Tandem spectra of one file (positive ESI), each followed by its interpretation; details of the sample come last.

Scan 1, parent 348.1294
58.0659/5|69.0343/33 C4H5O+|70.0659/11|71.0499/6 C4H7O+|72.0816/12|81.0342/34 C5H5O+|83.0134/6 C4H3O2+|84.0449/6|84.0816/19|85.0292/85 C4H5O2+|86.0973/8|87.0449/6 C4H7O2+|97.0292/27 C5H5O2+|99.0449/14 C5H7O2+|102.0554/5|107.0498/11 C7H7O+|109.0290/22 C6H5O2+|110.0719/6|123.0447/17 C7H7O2+|126.0917/4|127.0395/53 C6H7O3+|130.0869/13|145.0504/9 C6H9O4+|151.0392/5 C8H7O3+|169.0498/9 C8H9O4+|173.0449/15 C7H9O5+|187.0607/100 C8H11O5+|218.1507/14|243.0619/5|271.0806/5|331.0960/9
Result: Ion formula C14H22NO9+; adduct and structure open. (p = 0.99). It comes off at 95 s.

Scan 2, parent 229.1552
58.0660/3 C3H8N+|60.0817/4 C3H10N+|69.0343/3 C4H5O+|70.0660/20 C4H8N+|81.0342/5 C5H5O+|86.0608/23 C4H8NO+|96.0815/2 C6H10N+|97.0292/6 C5H5O2+|98.0608/28 C5H8NO+|99.0448/4 C5H7O2+|107.0500/3 C7H7O+|109.0290/3 C6H5O2+|110.0607/6 C6H8NO+|114.0556/4 C5H8NO2+|116.0710/2 C5H10NO2+|117.0550/3 C5H9O3+|124.0401/3 C6H6NO2+|124.0763/8 C7H10NO+|127.0398/5 C6H7O3+|128.0712/3 C6H10NO2+|137.1077/2 C8H13N2+ (C3H8O3 lost)|142.0866/24 C7H12NO2+ (C4H9NO lost)|143.0900/2|151.1236/4 C9H15N2+ (C2H6O3 lost)|152.0712/3 C8H10NO2+ (C3H11NO lost)|163.0869/2 C9H11N2O+ (C2H10O2 lost)|166.0867/3 C9H12NO2+ (C2H9NO lost)|170.0817/3 C8H12NO3+ (C3H9N lost)|182.0814/5|184.0976/4 C9H14NO3+ (C2H7N lost)|193.1341/2 C11H17N2O+ (2 H2O lost)|194.0818/10|202.1078/2|211.1447/2 C11H19N2O2+ (H2O lost)|212.0923/10|229.1553/100 C11H21N2O3+ (precursor)
Result: Ion formula probably C11H21N2O3+. (p = 0.59). It comes off at 96 s.

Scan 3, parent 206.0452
80.0502/22|108.0450/100 C6H6NO+ (C4H2O3 lost)|109.0483/10|160.0397/10 C9H6NO2+ (CH2O2 lost)|178.0504/18 C9H8NO3+ (CO lost)
Result: Ion formula C10H8NO4+; adduct and structure open. (p = 0.99). It comes off at 97 s.

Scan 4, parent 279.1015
56.0504/20 C3H6N+|61.0114/8 C2H5S+|70.0659/10 C4H8N+|72.0815/7 C4H10N+|84.0451/100 C4H6NO+|84.0814/5 C5H10N+|102.0556/28 C4H8NO2+|104.0535/46 C4H10NS+|107.0497/17 C7H7O+|120.0812/18 C8H10N+|130.0504/10 C5H8NO3+|133.0323/28 C5H9O2S+|149.0237/42 C8H5O3+|150.0587/70 C5H12NO2S+|151.0620/5|165.0651/5|167.0820/65 C8H11N2O2+|168.0853/7|173.0930/12 C7H13N2O3+|174.0222/9 C6H8NO3S+|189.1027/14|192.0881/16 C7H14NO5+ (C3H5NS lost)|202.0171/13 C7H8NO4S+ (C3H11NO lost)|213.0873/49 C9H13N2O4+ (CH6OS lost)|214.0912/9|215.0858/14 C9H15N2O2S+ (CH2O2 + H2O lost)|216.1238/6 C10H18NO4+ (HNOS lost)|220.0282/9 C7H10NO5S+ (C3H9N lost)|220.0832/21|243.0799/8|244.1195/5|261.0912/76 C10H17N2O4S+ (H2O lost)|262.0927/18|262.1289/23|262.1658/5|279.1003/5 C10H19N2O5S+ (precursor)
Result: Ion formula C10H19N2O5S+; adduct and structure open. Likely class: Carboxylic acids and derivatives. (p = 1.00). It comes off at 97 s.

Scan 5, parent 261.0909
56.0504/25 C3H6N+|61.0116/13 C2H5S+|72.0816/12 C4H10N+|83.0499/8 C5H7O+|84.0452/100 C4H6NO+|84.0815/15 C5H10N+|85.0292/18 C4H5O2+|85.0484/4|86.0972/54 C5H12N+|87.1006/5|102.0555/6 C4H8NO2+|104.0535/42 C4H10NS+|107.0498/35 C7H7O+|110.0718/11|130.0503/18 C5H8NO3+|133.0322/29 C5H9O2S+|138.0547/9 C7H8NO2+|148.0611/9 C5H10NO4+|150.0588/62 C5H12NO2S+|151.0614/4|156.0655/15 C7H10NO3+|156.0772/18|167.0820/72 C8H11N2O2+ (C2H6O2S lost)|168.0858/8|174.0225/4 C6H8NO3S+ (C4H9NO lost)|198.1130/6 C10H16NO3+ (HNOS lost)|200.0823/6|202.0178/7 C7H8NO4S+ (C3H9N lost)|213.0878/44 C9H13N2O4+ (CH4S lost)|215.0851/6 C9H15N2O2S+ (CH2O2 lost)|216.1239/34|220.0273/5|234.1344/15|243.0809/5 C10H15N2O3S+ (H2O lost)|244.1191/10|261.0912/16 C10H17N2O4S+ (precursor)
Result: Ion formula C10H17N2O4S+; adduct and structure open. Likely class: Carboxylic acids and derivatives. (p = 1.00) Co-elutes with scan 4, which gives this ion as a fragment: possibly formed in the source. It comes off at 97 s.

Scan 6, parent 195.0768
72.0452/17 C3H6NO+|80.0502/100 C5H6N+|81.0536/6|87.0448/8 C4H7O2+|92.0502/8 C6H6N+|96.0816/7 C6H10N+ (C3HNO3 lost)|99.0084/6 C4H3O3+ (C5H8N2 lost)|106.0657/20 C7H8N+ (C2H3NO3 lost)|108.0449/6 C6H6NO+ (C3H5NO2 lost)|110.0607/11 C6H8NO+ (C3H3NO2 lost)|111.0447/7 C6H7O2+ (C3H4N2O lost)|121.0653/4 C8H9O+ (CH2N2O2 lost)|122.0606/19 C7H8NO+ (C2H3NO2 lost)|124.0399/5 C6H6NO2+ (C3H5NO lost)|124.0764/7 C7H10NO+ (C2HNO2 lost)|125.0601/7 C7H9O2+ (C2H2N2O lost)|134.0605/13 C8H8NO+ (CH3NO2 lost)|136.0397/37 C7H6NO2+ (C2H5NO lost)|136.0758/5 C8H10NO+ (CHNO2 lost)|149.0599/6|150.0552/17 C8H8NO2+ (CH3NO lost)|150.0915/5|153.0550/14 C8H9O3+ (CH2N2 lost)|166.0502/8 C8H8NO3+ (CH3N lost)|178.0504/37 C9H8NO3+ (NH3 lost)|178.0860/8|179.0539/5|195.0767/11 C9H11N2O3+ (precursor)
Result: Ion formula C9H11N2O3+; adduct and structure open. (p = 0.98). It comes off at 97 s.

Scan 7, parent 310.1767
67.0551/12 C5H7+|70.0660/100 C4H8N+|71.0694/4|83.0499/5 C5H7O+|84.0816/5 C5H10N+|85.0291/8 C4H5O2+|85.0656/9 C5H9O+|95.0499/11 C6H7O+|98.0608/16 C5H8NO+|107.0498/8 C7H7O+|113.0603/18 C6H9O2+|116.0712/19 C5H10NO2+|126.0555/12 C6H8NO2+|131.0708/57 C6H11O3+|132.0740/5|195.1133/9 C10H15N2O2+|213.1239/54 C10H17N2O3+ (C5H7NO lost)|214.1275/8|293.1189/4|310.1772/56 C15H24N3O4+ (precursor)
Result: Ion C15H24N3O4+, likely [M+H]+ of C15H23N3O4; structure open. Likely class: Polypeptides. (p = 1.00). It comes off at 97 s.
Possible structures for C15H23N3O4 [M+H]+ (probability): Pro-Pro-Pro, O=C(O)C1CCCN1C(=O)C1CCCN1C(=O)C1CCCN1: 50% | something else: 50%

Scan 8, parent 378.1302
69.0342/8 C4H5O+|70.0659/13 C4H8N+|81.0341/13 C5H5O+|84.0814/10 C5H10N+|85.0290/8 C4H5O2+|86.0971/8 C5H12N+|95.0610/7 C5H7N2+|97.0290/10 C5H5O2+|107.0498/55 C7H7O+|110.0719/79 C5H8N3+|111.0446/9 C6H7O2+|111.0559/13 C5H7N2O+|114.0555/7 C5H8NO2+|121.0655/32 C8H9O+|130.1233/13|138.0919/12 C8H12NO+|152.1075/11 C9H14NO+|156.0771/34 C6H10N3O2+|170.1177/15 C9H16NO2+|172.0973/7 C8H14NO3+|174.1035/7 C10H12N3+|216.1235/10|226.0831/28 C9H12N3O4+|248.1282/9|272.0886/100 C10H14N3O6+|273.0918/8|294.1343/65 C15H20NO5+ (C2N2O2 lost)|295.1370/8|306.1344/8 C16H20NO5+ (CN2O2 lost)|314.1614/6|324.1451/20|342.1554/15|360.1221/21|360.1658/63|361.1660/9|378.1300/25 C17H20N3O7+ (precursor)
Result: Ion C17H20N3O7+, likely [M+H]+ of C17H19N3O7; structure open. (p = 0.87). It comes off at 97 s.

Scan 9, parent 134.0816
70.0659/9 C4H8N+ (CH2O2 + H2O lost)|71.0501/4 C4H7O+ (CH5NO2 lost)|74.0245/100 C2H4NO2+ (C3H8O lost)|79.0550/30|80.0503/18 C5H6N+ (3 H2O lost)|88.0401/63 C3H6NO2+ (C2H6O lost)|88.0764/39 C4H10NO+ (CH2O2 lost)|89.0433/4|91.0549/5|93.0705/5|98.0608/4 C5H8NO+ (2 H2O lost)|106.0539/5|106.0658/18|107.0500/18|107.0610/52|107.0861/5|108.0451/15|116.0349/8|116.0713/5 C5H10NO2+ (H2O lost)|117.0701/8|134.0813/6 C5H12NO3+ (precursor)
Result: Ion C5H12NO3+, likely [M+H]+ of C5H11NO3; structure open. Likely class: Carboxylic acids and derivatives. (p = 0.99). It comes off at 98 s.

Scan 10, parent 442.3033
70.0660/100 C4H8N+|72.0816/25 C4H10N+|84.0814/13 C5H10N+|86.0972/25 C5H12N+|98.0607/5 C5H8NO+|107.0499/6 C7H7O+|129.1029/16 C6H13N2O+|130.0867/14 C6H12NO2+|147.1132/20 C6H15N2O2+|169.1340/46 C9H17N2O+|170.1377/6|197.1291/21 C10H17N2O2+|203.1394/16 C9H19N2O3+|230.1148/4 C9H16N3O4+|246.1812/8|343.2341/13|442.3053/86 C21H40N5O5+ (precursor)
Result: Ion C21H40N5O5+, likely [M+H]+ of C21H39N5O5; structure open. Likely class: Polypeptides. (p = 0.99). It comes off at 98 s.
Possible structures for C21H39N5O5 [M+H]+ (probability): CC(C)C(N)C(=O)N1CCCC1C(=O)NC(C(=O)NC(CCCCN)C(=O)O)C(C)C (in silico): 15% | something else: 85%

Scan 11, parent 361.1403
70.0659/61 C4H8N+|72.0815/59 C4H10N+|74.0606/25 C3H8NO+|84.0452/44 C4H6NO+|84.0816/66 C5H10N+|85.0292/61 C4H5O2+|86.0323/14|86.0608/20 C4H8NO+|86.0972/100 C5H12N+|97.0290/30 C5H5O2+|98.0607/24 C5H8NO+|100.0766/50 C5H10NO+|102.0555/25 C4H8NO2+|107.0498/33 C7H7O+|116.0711/24 C5H10NO2+|127.0394/32 C6H7O3+|128.0429/20|136.0762/57 C8H10NO+|137.0605/44 C8H9O2+|145.0496/28 C6H9O4+|154.0863/23 C8H12NO2+|157.1337/23|163.0606/57 C6H11O5+|163.0868/22 C9H11N2O+|164.0713/30 C9H10NO2+|177.0879/36 C6H13N2O4+|182.0818/52 C9H12NO3+|185.1290/33|199.1087/71 C9H15N2O3+|200.0924/29 C9H14NO4+|256.0921/14|263.1066/21|326.1193/25|343.1548/43|343.1963/15|344.1374/42
Result: Ion formula probably C18H21N2O6+. (p = 0.58). It comes off at 99 s.

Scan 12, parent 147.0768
67.0549/5|69.0344/6 C4H5O+ (CH6N2O2 lost)|84.0451/100 C4H6NO+ (CH5NO2 lost)|84.0816/9|85.0291/8 C4H5O2+ (CH6N2O lost)|85.0485/6|85.0656/30|87.0334/4|91.0549/6|102.0556/10 C4H8NO2+ (CH3NO lost)|102.0920/16|107.0498/12|130.0504/61 C5H8NO3+ (NH3 lost)|130.0867/4|131.0541/6
Result: Ion formula C5H11N2O3+; adduct and structure open. (p = 1.00). It comes off at 100 s.

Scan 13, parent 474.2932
70.0660/7 C4H8N+|72.0816/79 C4H10N+|84.0452/15 C4H6NO+|84.0815/32 C5H10N+|85.0292/6 C4H5O2+|86.0972/18 C5H12N+|101.0715/10 C4H9N2O+|102.0556/11 C4H8NO2+|107.0499/11 C7H7O+|116.0713/7 C5H10NO2+|127.0394/5 C6H7O3+|129.1027/23 C6H13N2O+|130.0506/5 C5H8NO3+|130.0867/29 C6H12NO2+|147.1133/26 C6H15N2O2+|173.1287/11 C8H17N2O2+|183.1139/7 C9H15N2O2+|201.1240/31 C9H17N2O3+|229.1185/20 C8H15N5O3+•|246.1821/20 C11H24N3O3+|257.1260/5 C10H17N4O4+|275.1372/5 C10H19N4O5+|474.2949/100 C21H40N5O7+ (precursor)
Result: Ion C21H40N5O7+, likely [M+H]+ of C21H39N5O7; structure open. Likely class: Polypeptides. (p = 0.97). It comes off at 100 s.

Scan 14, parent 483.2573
70.0661/6 C4H8N+|72.0816/14 C4H10N+|74.0610/6 C3H8NO+|84.0450/8 C4H6NO+|85.0293/7 C4H5O2+|86.0972/25 C5H12N+|107.0498/24 C7H7O+|110.0719/100 C5H8N3+|123.0448/6 C7H7O2+|125.0173/5|127.0321/9|140.0710/9 C7H10NO2+|156.0777/5 C6H10N3O2+|160.0764/6 C10H10NO+|185.1658/5 C10H21N2O+|203.1032/18 C8H15N2O4+|231.0982/16 C9H15N2O5+|253.0943/4 C10H13N4O4+|271.1042/31 C10H15N4O5+|322.1290/8|350.2188/6 C16H32NO7+|378.1523/29|381.0779/5|440.1485/19|483.2586/54 C21H35N6O7+ (precursor)
Result: Ion C21H35N6O7+, likely [M+H]+ of C21H34N6O7; structure open. Likely class: Polypeptides. (p = 1.00). It comes off at 100 s.

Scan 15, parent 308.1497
73.0293/6 C3H5O2+|84.0816/10 C5H10N+|97.0290/4 C5H5O2+|107.0498/87 C7H7O+|108.0530/8|121.0651/5 C8H9O+|126.0555/20 C6H8NO2+|138.0919/17 C8H12NO+|147.0921/5|156.1022/7 C8H14NO2+|167.0705/8 C9H11O3+|184.0974/100 C9H14NO3+|185.1013/10|202.1079/35 C9H16NO4+|290.1375/19|291.1374/4|308.1517/22 C16H22NO5+ (precursor)
Result: Ion C16H22NO5+, likely [M+H]+ of C16H21NO5; structure open. (p = 0.71). It comes off at 102 s.

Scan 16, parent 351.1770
69.0343/7 C4H5O+|70.0660/15 C4H8N+|72.0817/6 C4H10N+|81.0342/4 C5H5O+|84.0815/4 C5H10N+|85.0292/20 C4H5O2+|86.0972/16 C5H12N+|97.0292/8 C5H5O2+|107.0498/12 C7H7O+|116.0711/6 C5H10NO2+|126.1282/21 C8H16N+|127.0396/5 C6H7O3+|130.0502/5 C5H8NO3+|144.1387/72 C8H18NO+|147.0768/7 C5H11N2O3+|164.1075/5 C10H14NO+|172.1337/9 C9H18NO2+|190.1443/100 C9H20NO3+|230.1393/5 C11H20NO4+|246.1448/12|267.1345/11 C13H19N2O4+ (CH8O4 lost)|315.1562/8 C14H23N2O6+ (2 H2O lost)|333.1665/7 C14H25N2O7+ (H2O lost)
Result: Ion C14H27N2O8+, likely [M+H]+ of C14H26N2O8; structure open. Likely class: Carboxylic acids and derivatives. (p = 0.92). It comes off at 102 s.

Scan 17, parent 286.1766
70.0660/100 C4H8N+|71.0693/7|72.0816/23 C4H10N+|82.0658/7 C5H8N+|84.0452/6 C4H6NO+|84.0815/6 C5H10N+|87.0449/5 C4H7O2+|94.0658/10 C6H8N+|107.0498/46 C7H7O+|112.0512/7 C4H6N3O+|112.0763/32 C6H10NO+|124.0763/4 C7H10NO+|130.0868/12 C6H12NO2+|140.0711/17 C7H10NO2+|162.0768/11 C6H12NO4+|169.1340/7 C9H17N2O+|180.0877/11|187.1083/64 C8H15N2O3+ (C5H9NO lost)|188.1116/7|197.1290/11 C10H17N2O2+ (C3H7NO2 lost)|226.1075/11|268.1208/4|269.1155/10|286.1778/22 C13H24N3O4+ (precursor)
Result: Ion C13H24N3O4+, likely [M+H]+ of C13H23N3O4; structure open. (p = 0.98). It comes off at 103 s.

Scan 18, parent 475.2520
56.0504/6 C3H6N+|60.0454/5 C2H6NO+|62.0608/19 C2H8NO+|70.0659/23 C4H8N+|72.0815/27 C4H10N+|73.0847/4|74.0608/6 C3H8NO+|83.0612/16 C4H7N2+|84.0451/100 C4H6NO+|84.0815/22 C5H10N+|85.0290/9 C4H5O2+|85.0846/5|86.0973/86 C5H12N+|87.0559/14 C3H7N2O+|98.0610/5 C5H8NO+|101.0716/79 C4H9N2O+|102.0558/7 C4H8NO2+|110.0721/6 C5H8N3+|126.0557/6 C6H8NO2+|129.0662/15 C5H9N2O2+|129.1030/26 C6H13N2O+|130.0500/27 C5H8NO3+|133.0609/5 C4H9N2O3+|137.0597/6 C8H9O2+|147.0772/15 C5H11N2O3+|154.0865/6 C8H12NO2+|173.1291/66 C8H17N2O2+|201.1238/25 C9H17N2O3+|240.0992/6 C10H14N3O4+|241.0821/16 C8H11N5O4+•|257.1242/31 C9H21O8+|258.1089/30 C10H16N3O5+|259.1118/5|275.1357/44 C10H19N4O5+|329.1833/40 C14H25N4O5+|458.2260/9 C19H32N5O8+ (NH3 lost)
Result: Ion C19H35N6O8+, likely [M+H]+ of C19H34N6O8; structure open. Likely class: Polypeptides. (p = 0.98). It comes off at 103 s.

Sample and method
Organism or sample type: Cyrtopodium glutiniferum
Mass spectrometer: Q Exactive Plus
Preparation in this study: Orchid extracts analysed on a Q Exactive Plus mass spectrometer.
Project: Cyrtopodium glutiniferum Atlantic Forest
